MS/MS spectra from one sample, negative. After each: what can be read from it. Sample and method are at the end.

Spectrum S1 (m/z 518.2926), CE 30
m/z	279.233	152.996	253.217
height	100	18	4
ion	C18H31O2-	C3H6O5P-	C16H29O2-
Best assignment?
Ion C25H45NO8P-, likely [M-H]- of C25H46NO8P; structure open. RT 115 s.
Possible structures for C25H46NO8P [M-H]- (probability): CCCCCC=CCC=CCCCCCCCC(=O)OCC(O)COP(=O)(O)OCCNC(C)=O 0.42; CCCCCC=CCC=CCCCCCCCC(=O)OC(CO)COP(=O)(O)OCCNC(C)=O (in silico) 0.04; none of these 0.54

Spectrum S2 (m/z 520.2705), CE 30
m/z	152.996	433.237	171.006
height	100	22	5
ion	C3H6O5P-	C21H38O7P- loss of C3H5NO2	C3H8O6P-
What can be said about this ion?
Ion formula C24H43NO9P-; adduct and structure open. RT 110 s.

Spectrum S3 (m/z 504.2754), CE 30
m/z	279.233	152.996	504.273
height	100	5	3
ion	C18H31O2-	C3H6O5P-	precursor
Best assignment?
Ion C24H43NO8P-, likely [M-H]- of C24H44NO8P; structure open. Class: Glycerophospholipids. RT 113 s.
Possible structures for C24H44NO8P [M-H]- (probability): CCCCCC=CCC=CCCCCCCCC(=O)OCC(O)COP(=O)(O)OCCNC=O (in silico) 0.18; CCCCC=CCC=CCCCCCCCC(=O)NCCOP(=O)(O)OCC(O)COC(C)=O 0.06; none of these 0.76

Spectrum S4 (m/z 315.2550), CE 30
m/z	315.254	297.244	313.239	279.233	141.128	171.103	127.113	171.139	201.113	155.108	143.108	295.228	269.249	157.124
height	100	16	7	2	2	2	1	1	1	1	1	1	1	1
ion	precursor	C18H33O3- loss of H2O	-	C18H31O2- loss of 2 H2O	C9H17O-	C9H15O3-	C8H15O-	C10H19O2-	C10H17O4-	C9H15O2-	C8H15O2-	-	C17H33O2- loss of CH2O2	-
Identity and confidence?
Ion formula C18H35O4-; adduct and structure open. May be an in-source fragment. RT 111 s.

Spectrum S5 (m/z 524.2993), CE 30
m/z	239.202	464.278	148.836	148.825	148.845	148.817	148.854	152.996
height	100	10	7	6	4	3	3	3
ion	C15H27O2-	C22H43NO7P- loss of C2H4O2	-	-	-	-	-	-
Identity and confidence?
Lipid: LPC 15:1 (C23H46NO7P, [M+HCOO]-). The chain is known only by its carbons and double bonds. RT 112 s.

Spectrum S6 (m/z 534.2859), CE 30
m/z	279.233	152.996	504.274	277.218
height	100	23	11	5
ion	C18H31O2-	-	C22H44NNaO8P- loss of CH2O	C18H29O2-
Identity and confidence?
Ion formula C23H46NNaO9P-; adduct and structure open. This ion alone may not settle the call. RT 108 s.

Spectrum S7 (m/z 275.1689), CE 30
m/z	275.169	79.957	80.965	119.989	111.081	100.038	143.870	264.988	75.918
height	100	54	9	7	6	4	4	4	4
ion	precursor	-	HO3S-	-	C7H11O-	-	-	-	-
What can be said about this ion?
Ion C14H27O3S-, likely [M-H]- of C14H28O3S; structure open. RT 96 s.
Possible structures for C14H28O3S [M-H]- (probability): tetradec-1-ene-1-sulfonic acid, CCCCCCCCCCCCC=CS(=O)(=O)O 0.44; none of these 0.56

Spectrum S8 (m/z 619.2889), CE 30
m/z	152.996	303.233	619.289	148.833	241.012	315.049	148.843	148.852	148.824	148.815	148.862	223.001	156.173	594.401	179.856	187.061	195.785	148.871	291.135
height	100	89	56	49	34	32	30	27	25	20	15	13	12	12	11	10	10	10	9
ion	C3H6O5P-	C20H31O2-	precursor	-	C6H10O8P-	-	-	-	-	-	-	C6H8O7P-	-	-	-	C8H11O5-	-	-	C13H24O5P-
Identity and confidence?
Fragments are those of a lysophosphatidylinositol. Mass fits LPI 20:4, C29H49O12P, as [M-H]-. Double-bond position and branching are not determined. RT 103 s.

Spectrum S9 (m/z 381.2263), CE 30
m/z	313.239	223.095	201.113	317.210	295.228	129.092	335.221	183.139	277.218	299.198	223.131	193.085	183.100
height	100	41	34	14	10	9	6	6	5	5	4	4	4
ion	C18H33O4- loss of CHNaO2	C10H16NaO4-	C10H17O4-	C18H30NaO3- loss of CH2O2 + H2O	C18H31O3- loss of CH3NaO3	C7H13O2-	C18H32NaO4- loss of CH2O2	C11H19O2-	C18H29O2-	-	C11H20NaO3-	C9H14NaO3-	-
Identity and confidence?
Ion formula C19H34NaO6-; adduct and structure open. This ion alone may not settle the call. RT 90 s.

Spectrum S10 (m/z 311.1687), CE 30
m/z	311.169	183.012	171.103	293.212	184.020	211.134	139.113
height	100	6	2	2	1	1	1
ion	precursor	C8H7O3S-	C9H15O3-	-	C8H8O3S-•	C12H19O3-	C9H15O-
What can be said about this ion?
Ion C17H27O3S-, likely [M-H]- of C17H28O3S; structure open. RT 98 s.
Possible structures for C17H28O3S [M-H]- (probability): 4-undecan-2-ylbenzenesulfonic acid, CCCCCCCCCC(C)c1ccc(S(=O)(=O)O)cc1 0.08; 4-undecan-3-ylbenzenesulfonic acid, CCCCCCCCC(CC)c1ccc(S(=O)(=O)O)cc1 0.06; none of these 0.86

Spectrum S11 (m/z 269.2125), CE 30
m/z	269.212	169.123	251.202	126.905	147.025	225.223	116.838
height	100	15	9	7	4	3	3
ion	precursor	C10H17O2-	C16H27O2- loss of H2O	-	-	C15H29O- loss of CO2	-
Which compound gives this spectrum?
Ion formula C16H29O3-; adduct and structure open. Class: Fatty Acyls. RT 95 s.

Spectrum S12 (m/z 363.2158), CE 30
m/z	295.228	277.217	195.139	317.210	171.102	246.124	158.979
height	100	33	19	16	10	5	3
ion	C18H31O3- loss of CHNaO2	C18H29O2- loss of CH3NaO3	C12H19O2-	C18H30NaO3- loss of CH2O2	C9H15O3-	-	-
Identity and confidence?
Ion formula C19H32NaO5-; adduct and structure open. This ion alone may not settle the call. RT 121 s.

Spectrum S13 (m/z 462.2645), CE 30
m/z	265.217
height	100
ion	C17H29O2-
Which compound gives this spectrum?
Level 3: LPE 17:2 | C22H42NO7P | [M-H]-. The chain is known only by its carbons and double bonds. RT 114 s.

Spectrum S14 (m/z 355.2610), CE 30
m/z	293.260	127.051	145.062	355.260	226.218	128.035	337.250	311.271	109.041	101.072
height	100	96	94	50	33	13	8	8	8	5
ion	C18H33N2O- loss of CH2O3	C5H7N2O2-	C5H9N2O3-	precursor	C14H28NO-	C5H6NO3-	C19H33N2O3- loss of H2O	C18H35N2O2- loss of CO2	C5H5N2O-	C4H9N2O-
Annotation?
Ion formula C19H35N2O4-; adduct and structure open. RT 116 s.

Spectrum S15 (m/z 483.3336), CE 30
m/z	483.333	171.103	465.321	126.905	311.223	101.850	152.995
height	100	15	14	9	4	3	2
ion	precursor	C9H15O3-	C27H45O6- loss of H2O	-	C18H31O4-	-	-
Best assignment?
Ion formula C27H47O7-; adduct and structure open. RT 112 s.

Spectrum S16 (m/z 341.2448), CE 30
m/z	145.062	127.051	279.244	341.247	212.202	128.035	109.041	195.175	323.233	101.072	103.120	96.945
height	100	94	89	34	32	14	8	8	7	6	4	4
ion	C5H9N2O3-	C5H7N2O2-	C17H31N2O- loss of CH2O3	precursor	C13H26NO-	C5H6NO3-	C5H5N2O-	C13H23O-	C18H31N2O3- loss of H2O	C4H9N2O-	-	-
Which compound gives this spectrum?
Ion C18H33N2O4-, likely [M-H]- of C18H34N2O4; structure open. Class: Carboxylic acids and derivatives. RT 88 s.
Possible structures for C18H34N2O4 [M-H]- (probability): 5-amino-5-oxo-2-(tridecanoylamino)pentanoic acid, CCCCCCCCCCCCC(=O)NC(CCC(N)=O)C(=O)O (in silico) 0.15; none of these 0.85

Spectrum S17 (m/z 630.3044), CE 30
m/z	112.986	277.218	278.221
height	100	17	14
ion	C2H2NaO4-	C18H29O2-	-
Annotation?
Ion formula C28H50NNaO11P-; adduct and structure open. This ion alone may not settle the call. RT 101 s.

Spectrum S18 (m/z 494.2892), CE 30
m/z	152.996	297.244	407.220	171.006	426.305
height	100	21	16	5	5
ion	C3H6O5P-	C18H33O3-	C19H36O7P- loss of C4H9NO	C3H8O6P-	-
What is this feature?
Ion C23H45NO8P-, likely [M-H]- of C23H46NO8P; structure open. RT 94 s.

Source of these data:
Species: Helicoverpa armigera
Instrument: Thermo Fusion Tribrid Orbitrap
Medium: artificial diet
Time: late response (48 h)
Treatment: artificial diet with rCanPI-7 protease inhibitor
Material: whole larvae
Method: negative mode
Run details: sample source: Late
Data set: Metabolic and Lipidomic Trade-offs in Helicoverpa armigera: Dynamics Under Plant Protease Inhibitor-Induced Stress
